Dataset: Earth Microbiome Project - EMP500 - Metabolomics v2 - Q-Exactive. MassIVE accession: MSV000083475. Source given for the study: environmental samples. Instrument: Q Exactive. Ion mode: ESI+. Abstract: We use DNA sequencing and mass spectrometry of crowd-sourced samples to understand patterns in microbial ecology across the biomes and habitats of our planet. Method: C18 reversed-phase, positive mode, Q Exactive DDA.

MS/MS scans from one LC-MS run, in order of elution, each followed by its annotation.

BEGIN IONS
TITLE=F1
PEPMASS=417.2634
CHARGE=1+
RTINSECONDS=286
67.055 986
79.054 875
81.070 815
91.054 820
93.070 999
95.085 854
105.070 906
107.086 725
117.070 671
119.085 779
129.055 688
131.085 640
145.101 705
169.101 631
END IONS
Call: The ion is C25H37O5+.
Annotated peaks: 169.101 C13H13+ | 145.101 C11H13+ | 131.085 C10H11+ | 129.055 C6H9O3+ | 119.085 C9H11+ | 117.070 C9H9+ | 107.086 C8H11+ | 105.070 C8H9+ | 95.085 C7H11+ | 93.070 C7H9+ | 91.054 C7H7+ | 81.070 C6H9+ | 79.054 C6H7+ | 67.055 C5H7+

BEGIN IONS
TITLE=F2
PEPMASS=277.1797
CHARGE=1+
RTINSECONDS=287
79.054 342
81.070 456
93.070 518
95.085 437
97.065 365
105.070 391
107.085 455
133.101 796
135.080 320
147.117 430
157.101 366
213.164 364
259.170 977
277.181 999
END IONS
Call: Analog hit: FA 18:2;O3 | [M+H-2H2O]+ | delta -16.0313 | -CH4. That gives C17H25O3+. The scaffold is a hypothesis.
Annotated peaks: 277.181 precursor | 259.170 C17H23O2+ loss of H2O | 213.164 C16H21+ loss of CH2O2 + H2O | 157.101 C12H13+ | 147.117 C11H15+ | 135.080 C9H11O+ | 133.101 C10H13+ | 107.085 C8H11+ | 105.070 C8H9+ | 97.065 C6H9O+ | 95.085 C7H11+ | 93.070 C7H9+ | 81.070 C6H9+ | 79.054 C6H7+

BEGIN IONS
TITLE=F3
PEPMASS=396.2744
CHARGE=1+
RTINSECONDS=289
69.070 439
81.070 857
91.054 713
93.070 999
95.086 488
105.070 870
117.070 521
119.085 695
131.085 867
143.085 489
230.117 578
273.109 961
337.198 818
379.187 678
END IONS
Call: The ion is C22H38NO5+.
Annotated peaks: 143.085 C11H11+ | 131.085 C10H11+ | 119.085 C9H11+ | 117.070 C9H9+ | 105.070 C8H9+ | 95.086 C7H11+ | 93.070 C7H9+ | 91.054 C7H7+ | 81.070 C6H9+ | 69.070 C5H9+

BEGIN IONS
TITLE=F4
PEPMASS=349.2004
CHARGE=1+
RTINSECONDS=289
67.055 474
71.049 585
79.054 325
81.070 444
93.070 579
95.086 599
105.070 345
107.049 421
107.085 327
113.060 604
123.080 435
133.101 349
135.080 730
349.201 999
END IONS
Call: The ion is C20H29O5+.
Annotated peaks: 349.201 precursor | 135.080 C9H11O+ | 133.101 C10H13+ | 123.080 C8H11O+ | 113.060 C6H9O2+ | 107.085 C8H11+ | 107.049 C7H7O+ | 105.070 C8H9+ | 95.086 C7H11+ | 93.070 C7H9+ | 81.070 C6H9+ | 79.054 C6H7+ | 71.049 C4H7O+ | 67.055 C5H7+

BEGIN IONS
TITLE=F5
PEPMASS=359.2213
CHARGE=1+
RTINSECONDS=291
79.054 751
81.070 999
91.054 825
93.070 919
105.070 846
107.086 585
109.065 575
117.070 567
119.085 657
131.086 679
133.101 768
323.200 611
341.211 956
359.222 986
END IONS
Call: Likely formula C22H30O4 ([M+H]+, ion C22H31O4+).
Ranked candidates for C22H30O4 [M+H]+: Canrenoic acid, CC12CCC(=O)C=C1C=CC1C2CCC2(C)C1CCC2(O)CCC(=O)O, p=0.19 | none of these, p=0.81
Annotated peaks: 359.222 precursor | 341.211 C22H29O3+ loss of H2O | 323.200 C22H27O2+ loss of 2 H2O | 133.101 C10H13+ | 131.086 C10H11+ | 119.085 C9H11+ | 117.070 C9H9+ | 109.065 C7H9O+ | 107.086 C8H11+ | 105.070 C8H9+ | 93.070 C7H9+ | 91.054 C7H7+ | 81.070 C6H9+ | 79.054 C6H7+

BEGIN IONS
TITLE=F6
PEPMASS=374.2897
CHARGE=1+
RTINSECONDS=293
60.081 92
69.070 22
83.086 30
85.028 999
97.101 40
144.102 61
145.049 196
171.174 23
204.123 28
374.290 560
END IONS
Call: CAR 13:0;O, C20H39NO5, [M+H]+; acylcarnitine by its class-specific fragments.
Annotated peaks: 374.290 precursor | 145.049 C6H9O4+ | 144.102 C7H14NO2+ | 97.101 C7H13+ | 85.028 C4H5O2+ | 60.081 C3H10N+

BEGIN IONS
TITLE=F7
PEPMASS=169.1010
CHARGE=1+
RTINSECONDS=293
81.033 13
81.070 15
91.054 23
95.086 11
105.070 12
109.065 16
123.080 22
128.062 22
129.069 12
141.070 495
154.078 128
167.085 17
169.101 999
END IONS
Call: The ion is C13H13+.
Annotated peaks: 169.101 precursor | 154.078 C12H10+• | 141.070 C11H9+ loss of C2H4 | 91.054 C7H7+ loss of C6H6

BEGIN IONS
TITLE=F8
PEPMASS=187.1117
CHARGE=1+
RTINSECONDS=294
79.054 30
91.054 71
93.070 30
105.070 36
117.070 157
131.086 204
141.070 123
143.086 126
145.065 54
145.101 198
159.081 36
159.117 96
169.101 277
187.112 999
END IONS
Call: The ion is C13H15O+.
Annotated peaks: 187.112 precursor | 169.101 C13H13+ loss of H2O | 159.117 C12H15+ loss of CO | 159.081 C11H11O+ loss of C2H4 | 145.101 C11H13+ loss of C2H2O | 145.065 C10H9O+ loss of C3H6 | 143.086 C11H11+ loss of C2H4O | 141.070 C11H9+ loss of C2H6O | 131.086 C10H11+ loss of C3H4O | 117.070 C9H9+ loss of C4H6O | 105.070 C8H9+ loss of C5H6O | 93.070 C7H9+ loss of C6H6O | 91.054 C7H7+ loss of C6H8O | 79.054 C6H7+

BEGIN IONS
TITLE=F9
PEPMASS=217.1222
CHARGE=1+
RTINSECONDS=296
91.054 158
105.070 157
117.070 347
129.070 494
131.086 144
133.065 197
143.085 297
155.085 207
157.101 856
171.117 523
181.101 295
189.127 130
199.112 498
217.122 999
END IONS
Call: The ion is C14H17O2+.
Annotated peaks: 217.122 precursor | 199.112 C14H15O+ loss of H2O | 189.127 C13H17O+ loss of CO | 181.101 C14H13+ loss of 2 H2O | 171.117 C13H15+ loss of CH2O2 | 157.101 C12H13+ loss of C2H4O2 | 155.085 C12H11+ loss of C2H6O2 | 143.085 C11H11+ loss of C3H6O2 | 133.065 C9H9O+ loss of C5H8O | 131.086 C10H11+ loss of C4H6O2 | 129.070 C10H9+ loss of C4H8O2 | 117.070 C9H9+ | 105.070 C8H9+ | 91.054 C7H7+

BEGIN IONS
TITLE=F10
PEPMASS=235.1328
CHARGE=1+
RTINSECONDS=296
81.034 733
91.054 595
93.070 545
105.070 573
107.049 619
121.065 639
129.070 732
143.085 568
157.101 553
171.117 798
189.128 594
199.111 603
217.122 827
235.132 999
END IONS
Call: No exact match. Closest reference: Damsin, C=C1C(=O)OC2C1CCC(C)C1CCC(=O)C12C ([M+H]+ 249.1485), shifted by -14.0157 (-CH2). Ion C14H19O3+, neutral C14H18O3. Likely change: one CH2 fewer (demethylated form or lower homolog). The link is tentative.
Annotated peaks: 235.132 precursor | 217.122 C14H17O2+ loss of H2O | 199.111 C14H15O+ loss of 2 H2O | 189.128 C13H17O+ loss of CH2O2 | 171.117 C13H15+ loss of CH2O2 + H2O | 157.101 C12H13+ loss of C2H6O3 | 143.085 C11H11+ loss of C3H8O3 | 129.070 C10H9+ | 121.065 C8H9O+ | 107.049 C7H7O+ | 105.070 C8H9+ | 93.070 C7H9+ | 91.054 C7H7+

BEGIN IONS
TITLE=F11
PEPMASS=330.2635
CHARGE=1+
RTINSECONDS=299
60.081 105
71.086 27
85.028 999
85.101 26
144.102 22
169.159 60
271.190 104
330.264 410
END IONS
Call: CAR 11:0, C18H35NO4, [M+H]+; acylcarnitine by its class-specific fragments.
Annotated peaks: 330.264 precursor | 271.190 C15H27O4+ loss of C3H9N | 169.159 C11H21O+ | 85.028 C4H5O2+ | 60.081 C3H10N+

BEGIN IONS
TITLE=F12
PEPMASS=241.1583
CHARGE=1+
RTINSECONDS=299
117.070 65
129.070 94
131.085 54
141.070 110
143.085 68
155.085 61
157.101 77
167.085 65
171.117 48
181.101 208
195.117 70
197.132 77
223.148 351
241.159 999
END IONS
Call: The ion is C17H21O+.
Annotated peaks: 241.159 precursor | 223.148 C17H19+ loss of H2O | 197.132 C15H17+ loss of C2H4O | 195.117 C15H15+ loss of C2H6O | 181.101 C14H13+ loss of C3H8O | 171.117 C13H15+ loss of C4H6O | 167.085 C13H11+ loss of C4H10O | 157.101 C12H13+ loss of C5H8O | 155.085 C12H11+ loss of C5H10O | 143.085 C11H11+ loss of C6H10O | 141.070 C11H9+ | 131.085 C10H11+ | 129.070 C10H9+ | 117.070 C9H9+

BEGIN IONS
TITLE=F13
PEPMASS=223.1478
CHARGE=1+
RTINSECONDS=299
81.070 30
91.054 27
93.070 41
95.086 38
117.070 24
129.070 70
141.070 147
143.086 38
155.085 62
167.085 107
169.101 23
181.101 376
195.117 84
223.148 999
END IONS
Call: The ion is C17H19+.
Annotated peaks: 223.148 precursor | 195.117 C15H15+ loss of C2H4 | 181.101 C14H13+ loss of C3H6 | 169.101 C13H13+ loss of C4H6 | 167.085 C13H11+ loss of C4H8 | 155.085 C12H11+ loss of C5H8 | 143.086 C11H11+ loss of C6H8 | 141.070 C11H9+ loss of C6H10 | 129.070 C10H9+ loss of C7H10 | 117.070 C9H9+ | 95.086 C7H11+ | 93.070 C7H9+ | 91.054 C7H7+ | 81.070 C6H9+

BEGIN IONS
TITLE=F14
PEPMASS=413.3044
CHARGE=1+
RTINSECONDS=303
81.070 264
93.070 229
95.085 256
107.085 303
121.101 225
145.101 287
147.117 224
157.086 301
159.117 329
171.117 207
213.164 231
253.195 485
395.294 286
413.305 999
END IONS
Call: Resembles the [M+H-2H2O]+ spectrum of a known compound (CC(CCC(O)C(C)C(=O)O)C1CCC2C3C(O)CC4CC(O)CCC4(C)C3CCC12C, m/z 415.3207); the precursor differs by -H2. Ion formula C27H41O3+. The link is tentative.
Annotated peaks: 413.305 precursor | 395.294 C27H39O2+ loss of H2O | 253.195 C19H25+ | 213.164 C16H21+ | 171.117 C13H15+ | 159.117 C12H15+ | 157.086 C8H13O3+ | 147.117 C11H15+ | 145.101 C11H13+ | 121.101 C9H13+ | 107.085 C8H11+ | 95.085 C7H11+ | 93.070 C7H9+

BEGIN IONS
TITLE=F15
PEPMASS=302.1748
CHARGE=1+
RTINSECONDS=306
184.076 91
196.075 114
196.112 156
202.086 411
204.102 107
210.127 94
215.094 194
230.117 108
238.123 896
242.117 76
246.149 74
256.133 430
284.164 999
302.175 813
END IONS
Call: The ion is C18H24NO3+. Class: Indoles and derivatives.
Annotated peaks: 302.175 precursor | 284.164 C18H22NO2+ loss of H2O | 256.133 C16H18NO2+ loss of C2H6O | 246.149 C15H20NO2+ loss of C3H4O | 242.117 C15H16NO2+ loss of C3H8O | 238.123 C16H16NO+ loss of C2H8O2 | 230.117 C14H16NO2+ loss of C4H8O | 215.094 C13H13NO2+• | 210.127 C15H16N+ loss of C3H8O3 | 204.102 C12H14NO2+ loss of C6H10O | 202.086 C12H12NO2+ | 196.112 C14H14N+ | 184.076 C12H10NO+

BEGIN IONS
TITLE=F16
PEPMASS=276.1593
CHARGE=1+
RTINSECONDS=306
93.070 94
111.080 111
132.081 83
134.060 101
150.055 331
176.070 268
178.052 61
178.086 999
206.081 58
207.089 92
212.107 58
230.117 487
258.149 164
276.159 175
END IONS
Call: The ion is C16H22NO3+.
Annotated peaks: 276.159 precursor | 258.149 C16H20NO2+ loss of H2O | 230.117 C14H16NO2+ loss of C2H6O | 212.107 C14H14NO+ loss of C2H8O2 | 206.081 C11H12NO3+ loss of C5H10 | 178.086 C10H12NO2+ loss of C6H10O | 176.070 C10H10NO2+ | 150.055 C8H8NO2+ | 134.060 C8H8NO+ | 132.081 C9H10N+ | 111.080 C7H11O+ | 93.070 C7H9+

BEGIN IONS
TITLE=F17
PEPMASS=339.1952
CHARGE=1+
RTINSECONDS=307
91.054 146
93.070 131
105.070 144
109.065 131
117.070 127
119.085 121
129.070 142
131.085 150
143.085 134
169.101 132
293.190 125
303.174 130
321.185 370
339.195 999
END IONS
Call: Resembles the [M+H-2H2O]+ spectrum of Iloprost (CC#CCC(C)C(O)C=CC1C(O)CC2CC(=CCCCC(=O)O)CC21, m/z 325.2162); the precursor differs by +O -H2. That gives C22H27O3+. Treat the relationship as a lead only.
Annotated peaks: 339.195 precursor | 321.185 C22H25O2+ loss of H2O | 303.174 C22H23O+ loss of 2 H2O | 169.101 C13H13+ | 143.085 C11H11+ | 131.085 C10H11+ | 129.070 C10H9+ | 119.085 C9H11+ | 117.070 C9H9+ | 109.065 C7H9O+ | 105.070 C8H9+ | 93.070 C7H9+ | 91.054 C7H7+

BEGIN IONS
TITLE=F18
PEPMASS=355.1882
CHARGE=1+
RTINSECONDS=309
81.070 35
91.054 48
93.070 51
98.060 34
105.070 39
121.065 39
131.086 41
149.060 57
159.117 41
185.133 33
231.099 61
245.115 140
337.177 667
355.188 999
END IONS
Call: Likely formula C20H28O4 ([M+Na]+, ion C20H28NaO4+).
Annotated peaks: 355.188 precursor | 337.177 C20H26NaO3+ loss of H2O | 245.115 C13H18NaO3+ | 231.099 C12H16NaO3+ | 185.133 C14H17+ | 159.117 C12H15+ | 149.060 C9H9O2+ | 131.086 C10H11+ | 121.065 C8H9O+ | 105.070 C8H9+ | 93.070 C7H9+ | 91.054 C7H7+ | 81.070 C6H9+

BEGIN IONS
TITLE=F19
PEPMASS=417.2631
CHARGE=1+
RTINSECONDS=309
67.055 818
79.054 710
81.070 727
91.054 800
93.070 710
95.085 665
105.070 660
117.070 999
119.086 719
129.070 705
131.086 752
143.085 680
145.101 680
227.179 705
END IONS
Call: The ion is C25H37O5+.
Annotated peaks: 227.179 C17H23+ | 145.101 C11H13+ | 143.085 C11H11+ | 131.086 C10H11+ | 129.070 C10H9+ | 119.086 C9H11+ | 117.070 C9H9+ | 105.070 C8H9+ | 95.085 C7H11+ | 93.070 C7H9+ | 91.054 C7H7+ | 81.070 C6H9+ | 79.054 C6H7+ | 67.055 C5H7+

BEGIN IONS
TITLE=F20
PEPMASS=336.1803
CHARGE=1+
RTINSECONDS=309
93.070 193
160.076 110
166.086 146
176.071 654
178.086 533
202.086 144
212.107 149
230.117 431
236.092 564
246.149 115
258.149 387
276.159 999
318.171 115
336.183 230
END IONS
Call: The ion is C18H26NO5+.
Annotated peaks: 336.183 precursor | 318.171 C18H24NO4+ loss of H2O | 276.159 C16H22NO3+ loss of C2H4O2 | 258.149 C16H20NO2+ loss of C2H6O3 | 246.149 C15H20NO2+ loss of C3H6O3 | 236.092 C12H14NO4+ | 230.117 C14H16NO2+ | 202.086 C12H12NO2+ | 178.086 C10H12NO2+ | 176.071 C10H10NO2+ | 166.086 C9H12NO2+ | 160.076 C10H10NO+ | 93.070 C7H9+
